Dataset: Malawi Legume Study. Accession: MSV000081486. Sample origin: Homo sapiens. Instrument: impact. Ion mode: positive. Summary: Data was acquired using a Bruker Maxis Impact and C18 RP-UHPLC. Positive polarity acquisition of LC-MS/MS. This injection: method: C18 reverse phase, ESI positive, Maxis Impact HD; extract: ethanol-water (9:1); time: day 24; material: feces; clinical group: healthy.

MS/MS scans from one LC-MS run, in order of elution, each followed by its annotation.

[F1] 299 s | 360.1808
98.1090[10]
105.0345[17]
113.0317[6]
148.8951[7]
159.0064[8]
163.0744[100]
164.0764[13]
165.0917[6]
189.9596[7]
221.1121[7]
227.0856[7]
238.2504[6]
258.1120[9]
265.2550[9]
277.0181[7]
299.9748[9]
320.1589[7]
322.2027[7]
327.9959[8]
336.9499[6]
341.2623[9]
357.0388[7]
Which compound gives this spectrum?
Composition C20H26NO5+; not identified further. (p = 0.97).
Peak assignments: 258.1120 C15H16NO3+ (C5H10O2 lost); 227.0856 C18H11+ (C2H15NO5 lost); 165.0917 C10H13O2+ (C10H13NO3 lost); 163.0744 C10H11O2+ (C10H15NO3 lost); 105.0345 C7H5O+

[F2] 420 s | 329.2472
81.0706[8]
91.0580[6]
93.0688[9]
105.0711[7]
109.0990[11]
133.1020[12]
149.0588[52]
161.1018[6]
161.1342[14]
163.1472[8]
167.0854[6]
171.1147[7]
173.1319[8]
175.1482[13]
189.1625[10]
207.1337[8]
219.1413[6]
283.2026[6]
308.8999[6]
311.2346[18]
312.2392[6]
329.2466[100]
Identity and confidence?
Composition C22H33O2+; not identified further. (p = 0.95).
Peak assignments: 329.2466 C22H33O2+ precursor; 311.2346 C22H31O+ (H2O lost); 189.1625 C14H21+ (C8H12O2 lost); 175.1482 C13H19+ (C9H14O2 lost); 173.1319 C13H17+ (C9H16O2 lost); 167.0854 C13H11+ (C9H22O2 lost); 163.1472 C12H19+ (C10H14O2 lost); 149.0588 C9H9O2+ (C13H24 lost); 133.1020 C10H13+ (C12H20O2 lost); 105.0711 C8H9+; 93.0688 C7H9+; 81.0706 C6H9+

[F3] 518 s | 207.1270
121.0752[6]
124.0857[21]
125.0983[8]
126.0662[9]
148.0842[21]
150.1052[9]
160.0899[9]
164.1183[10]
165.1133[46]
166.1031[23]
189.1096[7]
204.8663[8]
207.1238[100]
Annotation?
Composition C10H15N4O+; not identified further. (p = 0.92).
Peak assignments: 207.1238 C10H15N4O+ precursor; 165.1133 C8H13N4+ (C2H2O lost); 164.1183 C9H14N3+ (HNCO lost); 126.0662 C5H8N3O+ (C5H7N lost); 124.0857 C6H10N3+ (C4H5NO lost); 121.0752 C7H9N2+ (C3H6N2O lost)

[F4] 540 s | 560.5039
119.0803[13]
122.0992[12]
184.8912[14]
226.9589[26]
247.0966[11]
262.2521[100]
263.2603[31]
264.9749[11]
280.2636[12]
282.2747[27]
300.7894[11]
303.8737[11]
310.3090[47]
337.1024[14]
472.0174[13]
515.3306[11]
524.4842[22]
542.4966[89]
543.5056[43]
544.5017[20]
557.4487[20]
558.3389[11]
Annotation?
Composition C36H66NO3+; not identified further. (p = 0.95).
Peak assignments: 542.4966 C36H64NO2+ (H2O lost); 524.4842 C36H62NO+ (2 H2O lost); 310.3090 C20H40NO+; 280.2636 C18H34NO+; 262.2521 C18H32N+

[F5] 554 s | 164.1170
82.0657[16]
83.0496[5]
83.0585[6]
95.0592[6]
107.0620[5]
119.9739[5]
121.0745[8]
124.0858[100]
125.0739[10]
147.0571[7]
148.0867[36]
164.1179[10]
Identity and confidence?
Composition C9H14N3+; not identified further. (p = 0.96).
Peak assignments: 164.1179 C9H14N3+ precursor; 148.0867 C8H10N3+ (CH4 lost); 124.0858 C6H10N3+ (C3H4 lost); 95.0592 C5H7N2+ (C4H7N lost); 82.0657 C5H8N+ (C4H6N2 lost)
